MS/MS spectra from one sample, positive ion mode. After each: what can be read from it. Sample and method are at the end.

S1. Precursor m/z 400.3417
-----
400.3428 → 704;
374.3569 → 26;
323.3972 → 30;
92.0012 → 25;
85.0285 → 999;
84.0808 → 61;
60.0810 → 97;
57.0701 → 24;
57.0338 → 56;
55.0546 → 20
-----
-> Ion formula C23H46NO4+; adduct and structure open. Likely class: Fatty Acyls. It comes off at 5.6 min. Energy setting: 53.
Annotated peaks: 400.3428: C23H46NO4+ precursor; 85.0285: C4H5O2+; 84.0808: C5H10N+; 60.0810: C3H10N+; 57.0338: C3H5O+

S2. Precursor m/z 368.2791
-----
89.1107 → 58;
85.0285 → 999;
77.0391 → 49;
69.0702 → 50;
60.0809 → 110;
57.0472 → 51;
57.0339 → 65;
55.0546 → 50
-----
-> Ion formula C21H38NO4+; adduct and structure open. It comes off at 5.6 min. Energy setting: 53.
Annotated peaks: 85.0285: C4H5O2+; 77.0391: C6H5+; 69.0702: C5H9+; 60.0809: C3H10N+; 57.0339: C3H5O+; 55.0546: C4H7+

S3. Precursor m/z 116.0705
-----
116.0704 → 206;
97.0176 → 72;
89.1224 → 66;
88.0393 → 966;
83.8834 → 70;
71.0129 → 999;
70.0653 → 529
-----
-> Likely formula C5H9NO2 ([M+H]+, ion C5H10NO2+). It comes off at 5.6 min. Energy setting: 53.
Annotated peaks: 116.0704: C5H10NO2+ precursor; 88.0393: C3H6NO2+ (loss of C2H4); 71.0129: C3H3O2+ (loss of C2H7N); 70.0653: C4H8N+ (loss of CH2O2)

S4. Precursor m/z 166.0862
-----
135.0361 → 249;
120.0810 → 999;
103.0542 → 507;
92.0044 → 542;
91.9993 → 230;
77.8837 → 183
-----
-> Likely formula C9H11NO2 ([M+H]+, ion C9H12NO2+). It comes off at 5.7 min. Energy setting: 53.
Chance of each structure for C9H11NO2 [M+H]+: Phenylalanine, NC(Cc1ccccc1)C(=O)O 0.47; not listed 0.53
Annotated peaks: 120.0810: C8H10N+ (loss of CH2O2); 103.0542: C8H7+ (loss of CH5NO2)

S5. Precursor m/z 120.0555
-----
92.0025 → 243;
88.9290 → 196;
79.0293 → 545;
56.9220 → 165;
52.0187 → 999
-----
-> Ion formula C6H6N3+; adduct and structure open. It comes off at 5.7 min. Energy setting: 53.
Annotated peaks: 79.0293: C4H3N2+ (loss of C2H3N); 52.0187: C3H2N+ (loss of C3H4N2)

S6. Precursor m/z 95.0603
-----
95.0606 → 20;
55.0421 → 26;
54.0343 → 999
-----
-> Ion formula C5H7N2+; adduct and structure open. It comes off at 5.8 min. Energy setting: 53.
Annotated peaks: 95.0606: C5H7N2+ precursor; 54.0343: C3H4N+ (loss of C2H3N)

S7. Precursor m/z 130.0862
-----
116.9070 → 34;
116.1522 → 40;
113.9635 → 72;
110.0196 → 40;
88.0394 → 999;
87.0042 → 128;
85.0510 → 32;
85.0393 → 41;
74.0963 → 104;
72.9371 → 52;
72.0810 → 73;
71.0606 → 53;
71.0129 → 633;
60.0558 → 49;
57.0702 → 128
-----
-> Likely formula C6H11NO2 ([M+H]+, ion C6H12NO2+). It comes off at 5.8 min. Energy setting: 53.
Chance of each structure for C6H11NO2 [M+H]+: CC(C)NC(=O)C=CO (in silico) 0.09; 3-propoxyprop-2-enamide, CCCOC=CC(N)=O 0.03; 3-hydroxy-N-propylprop-2-enamide, CCCNC(=O)C=CO 0.03; not listed 0.85
Annotated peaks: 88.0394: C3H6NO2+ (loss of C3H6); 74.0963: C4H12N+ (loss of C2O2); 72.0810: C4H10N+ (loss of C2H2O2); 71.0129: C3H3O2+ (loss of C3H9N); 57.0702: C4H9+ (loss of C2H3NO2)

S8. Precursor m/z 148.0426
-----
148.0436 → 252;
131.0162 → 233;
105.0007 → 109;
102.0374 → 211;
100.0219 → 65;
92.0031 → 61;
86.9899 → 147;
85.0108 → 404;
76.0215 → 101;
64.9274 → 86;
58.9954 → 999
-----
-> Ion formula C5H10NO2S+; adduct and structure open. It comes off at 5.9 min. Energy setting: 53.
Annotated peaks: 148.0436: C5H10NO2S+ precursor; 131.0162: C5H7O2S+ (loss of NH3); 105.0007: C3H5O2S+ (loss of C2H5N); 102.0374: C4H8NS+ (loss of CH2O2); 100.0219: C4H6NS+ (loss of CH4O2); 86.9899: C3H3OS+ (loss of C2H7NO); 85.0108: C4H5S+ (loss of CH5NO2); 76.0215: C2H6NS+ (loss of C3H4O2); 58.9954: C2H3S+ (loss of C3H7NO2)

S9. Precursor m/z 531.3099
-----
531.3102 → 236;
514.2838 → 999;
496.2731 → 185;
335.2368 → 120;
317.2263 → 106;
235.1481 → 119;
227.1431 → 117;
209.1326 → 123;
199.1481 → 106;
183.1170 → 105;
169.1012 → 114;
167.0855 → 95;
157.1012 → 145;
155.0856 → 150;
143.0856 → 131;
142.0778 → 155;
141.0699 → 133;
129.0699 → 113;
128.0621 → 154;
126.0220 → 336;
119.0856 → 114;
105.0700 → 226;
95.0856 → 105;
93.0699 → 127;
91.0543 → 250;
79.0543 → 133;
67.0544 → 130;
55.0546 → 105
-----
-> Best ion formula, uncertain: C26H47N2O7S+. Another ion of the same compound would help confirm this. It comes off at 5.9 min. Energy setting: 53.
Annotated peaks: 531.3102: C26H47N2O7S+ precursor; 514.2838: C26H44NO7S+ (loss of NH3); 496.2731: C26H42NO6S+ (loss of H2O + NH3); 227.1431: C16H19O+; 199.1481: C15H19+; 183.1170: C14H15+; 169.1012: C13H13+; 157.1012: C12H13+; 155.0856: C12H11+; 143.0856: C11H11+; 142.0778: C11H10+•; 141.0699: C11H9+; 129.0699: C10H9+; 128.0621: C10H8+•; 126.0220: C2H8NO3S+; 119.0856: C9H11+; 105.0700: C8H9+; 95.0856: C7H11+; 93.0699: C7H9+; 91.0543: C7H7+; 79.0543: C6H7+; 67.0544: C5H7+; 55.0546: C4H7+

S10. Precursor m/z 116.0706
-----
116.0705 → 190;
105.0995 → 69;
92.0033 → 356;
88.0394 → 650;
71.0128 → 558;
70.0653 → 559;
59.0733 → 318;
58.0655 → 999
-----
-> Likely formula C5H9NO2 ([M+H]+, ion C5H10NO2+). It comes off at 6.0 min. Energy setting: 53.
Annotated peaks: 116.0705: C5H10NO2+ precursor; 88.0394: C3H6NO2+ (loss of C2H4); 71.0128: C3H3O2+ (loss of C2H7N); 70.0653: C4H8N+ (loss of CH2O2); 58.0655: C3H8N+ (loss of C2H2O2)

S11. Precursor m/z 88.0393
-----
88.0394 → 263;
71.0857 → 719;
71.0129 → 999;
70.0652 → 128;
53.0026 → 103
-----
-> Ion formula C3H6NO2+; adduct and structure open. It comes off at 6.0 min. Energy setting: 53.
Annotated peaks: 88.0394: C3H6NO2+ precursor; 71.0129: C3H3O2+ (loss of NH3); 53.0026: C3HO+ (loss of H2O + NH3)

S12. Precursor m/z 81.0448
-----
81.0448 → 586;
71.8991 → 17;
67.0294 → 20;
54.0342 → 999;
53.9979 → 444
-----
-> Likely formula C4H4N2 ([M+H]+, ion C4H5N2+). It comes off at 6.1 min. Energy setting: 53.
Chance of each structure for C4H4N2 [M+H]+: Pyrimidine, c1cncnc1 0.30; Pyrazine, c1cnccn1 0.17; Succinonitrile, N#CCCC#N 0.09; Pyridazine, c1ccnnc1 0.08; cyclobut-3-ene-1,2-diimine, N=c1ccc1=N 0.06; not listed 0.30
Annotated peaks: 81.0448: C4H5N2+ precursor; 54.0342: C3H4N+ (loss of HCN)

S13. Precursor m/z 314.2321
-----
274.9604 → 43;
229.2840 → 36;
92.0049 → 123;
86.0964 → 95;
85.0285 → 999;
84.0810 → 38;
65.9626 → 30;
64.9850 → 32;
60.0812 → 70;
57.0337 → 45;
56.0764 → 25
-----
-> Ion formula C17H32NO4+; adduct and structure open. It comes off at 6.1 min. Energy setting: 53.
Annotated peaks: 86.0964: C5H12N+; 85.0285: C4H5O2+; 60.0812: C3H10N+; 57.0337: C3H5O+

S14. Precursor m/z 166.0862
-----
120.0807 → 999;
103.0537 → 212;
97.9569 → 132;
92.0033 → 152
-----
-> Likely formula C9H11NO2 ([M+H]+, ion C9H12NO2+). It comes off at 6.1 min. Energy setting: 53.
Chance of each structure for C9H11NO2 [M+H]+: Phenylalanine, NC(Cc1ccccc1)C(=O)O 0.34; not listed 0.66
Annotated peaks: 120.0807: C8H10N+ (loss of CH2O2); 103.0537: C8H7+ (loss of CH5NO2)

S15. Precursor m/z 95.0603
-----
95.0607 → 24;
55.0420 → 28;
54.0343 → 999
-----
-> Ion formula C5H7N2+; adduct and structure open. It comes off at 6.2 min. Energy setting: 53.
Annotated peaks: 95.0607: C5H7N2+ precursor; 54.0343: C3H4N+ (loss of C2H3N)

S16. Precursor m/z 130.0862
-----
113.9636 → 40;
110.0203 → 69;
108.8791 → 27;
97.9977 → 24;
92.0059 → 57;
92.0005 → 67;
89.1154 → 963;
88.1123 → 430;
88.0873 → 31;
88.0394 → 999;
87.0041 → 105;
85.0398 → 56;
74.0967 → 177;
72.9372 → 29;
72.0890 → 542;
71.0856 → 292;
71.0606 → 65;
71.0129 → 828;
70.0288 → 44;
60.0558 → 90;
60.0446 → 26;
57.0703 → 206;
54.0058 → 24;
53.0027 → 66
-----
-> Ion formula C6H12NO2+; adduct and structure open. May be an in-source fragment. It comes off at 6.2 min. Energy setting: 53.
Annotated peaks: 88.0394: C3H6NO2+ (loss of C3H6); 74.0967: C4H12N+ (loss of C2O2); 71.0856: C5H11+ (loss of CHNO2); 71.0129: C3H3O2+ (loss of C3H9N); 70.0288: C3H4NO+ (loss of C3H8O); 57.0703: C4H9+ (loss of C2H3NO2); 53.0027: C3HO+ (loss of C3H11NO)

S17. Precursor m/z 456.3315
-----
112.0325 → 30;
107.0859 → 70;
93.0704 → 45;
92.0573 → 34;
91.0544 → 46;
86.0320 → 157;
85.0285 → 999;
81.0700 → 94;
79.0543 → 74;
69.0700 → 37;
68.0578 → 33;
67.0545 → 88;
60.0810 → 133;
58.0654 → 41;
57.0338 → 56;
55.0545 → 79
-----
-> Fragments are those of a acylcarnitine. Mass fits CAR 18:2;O2, C25H45NO6, as [M+H]+. It comes off at 6.3 min. Energy setting: 53.
Annotated peaks: 107.0859: C8H11+; 93.0704: C7H9+; 91.0544: C7H7+; 85.0285: C4H5O2+; 81.0700: C6H9+; 79.0543: C6H7+; 67.0545: C5H7+; 60.0810: C3H10N+; 58.0654: C3H8N+; 57.0338: C3H5O+; 55.0545: C4H7+

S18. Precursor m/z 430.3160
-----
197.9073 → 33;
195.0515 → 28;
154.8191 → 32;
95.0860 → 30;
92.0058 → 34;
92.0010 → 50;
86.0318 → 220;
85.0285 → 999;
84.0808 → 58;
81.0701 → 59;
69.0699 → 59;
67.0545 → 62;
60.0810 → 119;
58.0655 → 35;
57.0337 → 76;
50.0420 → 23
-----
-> Fragments are those of a acylcarnitine. Mass fits CAR 16:1;O2, C23H43NO6, as [M+H]+. It comes off at 6.3 min. Energy setting: 53.
Annotated peaks: 85.0285: C4H5O2+; 84.0808: C5H10N+; 81.0701: C6H9+; 69.0699: C5H9+; 67.0545: C5H7+; 60.0810: C3H10N+; 57.0337: C3H5O+

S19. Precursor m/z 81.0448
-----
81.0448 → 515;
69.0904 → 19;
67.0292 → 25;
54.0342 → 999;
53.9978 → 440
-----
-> Likely formula C4H4N2 ([M+H]+, ion C4H5N2+). It comes off at 6.5 min. Energy setting: 53.
Chance of each structure for C4H4N2 [M+H]+: Pyrimidine, c1cncnc1 0.30; Pyrazine, c1cnccn1 0.17; Succinonitrile, N#CCCC#N 0.09; Pyridazine, c1ccnnc1 0.08; cyclobut-3-ene-1,2-diimine, N=c1ccc1=N 0.06; not listed 0.30
Annotated peaks: 81.0448: C4H5N2+ precursor; 54.0342: C3H4N+ (loss of HCN)

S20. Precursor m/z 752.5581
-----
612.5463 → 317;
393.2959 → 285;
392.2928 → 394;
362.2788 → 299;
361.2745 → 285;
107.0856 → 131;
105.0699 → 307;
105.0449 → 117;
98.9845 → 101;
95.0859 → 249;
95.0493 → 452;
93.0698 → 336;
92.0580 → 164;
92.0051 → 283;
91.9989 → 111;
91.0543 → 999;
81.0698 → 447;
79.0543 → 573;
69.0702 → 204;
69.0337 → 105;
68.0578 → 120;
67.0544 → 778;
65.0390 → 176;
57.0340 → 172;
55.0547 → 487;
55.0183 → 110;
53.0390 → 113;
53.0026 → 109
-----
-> Ion formula C43H79NO7P+; adduct and structure open. Likely class: Glycerophospholipids. It comes off at 6.5 min. Energy setting: 53.
Annotated peaks: 392.2928: C20H43NO4P+; 361.2745: C23H37O3+; 107.0856: C8H11+; 105.0699: C8H9+; 98.9845: H4O4P+; 95.0859: C7H11+; 95.0493: C6H7O+; 93.0698: C7H9+; 91.9989: CH2NO4+; 91.0543: C7H7+; 81.0698: C6H9+; 79.0543: C6H7+; 69.0702: C5H9+; 69.0337: C4H5O+; 67.0544: C5H7+; 65.0390: C5H5+; 57.0340: C3H5O+; 55.0547: C4H7+; 55.0183: C3H3O+; 53.0390: C4H5+; 53.0026: C3HO+

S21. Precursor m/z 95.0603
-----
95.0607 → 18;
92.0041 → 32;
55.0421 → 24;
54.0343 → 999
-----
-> Ion formula C5H7N2+; adduct and structure open. It comes off at 6.5 min. Energy setting: 53.
Annotated peaks: 95.0607: C5H7N2+ precursor; 54.0343: C3H4N+ (loss of C2H3N)

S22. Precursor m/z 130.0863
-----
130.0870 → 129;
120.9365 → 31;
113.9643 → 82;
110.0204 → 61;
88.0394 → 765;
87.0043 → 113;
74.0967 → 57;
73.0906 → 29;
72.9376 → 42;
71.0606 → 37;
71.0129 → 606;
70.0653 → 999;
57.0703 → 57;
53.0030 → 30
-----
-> Likely formula C6H11NO2 ([M+H]+, ion C6H12NO2+). It comes off at 6.5 min. Energy setting: 53.
Chance of each structure for C6H11NO2 [M+H]+: 3-iminohexanoic acid, CCCC(=N)CC(=O)O 0.05; O=C(O)CC1CCCN1 0.05; not listed 0.90
Annotated peaks: 130.0870: C6H12NO2+ precursor; 88.0394: C3H6NO2+ (loss of C3H6); 74.0967: C4H12N+ (loss of C2O2); 71.0129: C3H3O2+ (loss of C3H9N); 70.0653: C4H8N+ (loss of C2H4O2); 57.0703: C4H9+ (loss of C2H3NO2)

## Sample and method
MS platform: Thermo Q Exactive Orbitrap
Run type: pooled QC
Run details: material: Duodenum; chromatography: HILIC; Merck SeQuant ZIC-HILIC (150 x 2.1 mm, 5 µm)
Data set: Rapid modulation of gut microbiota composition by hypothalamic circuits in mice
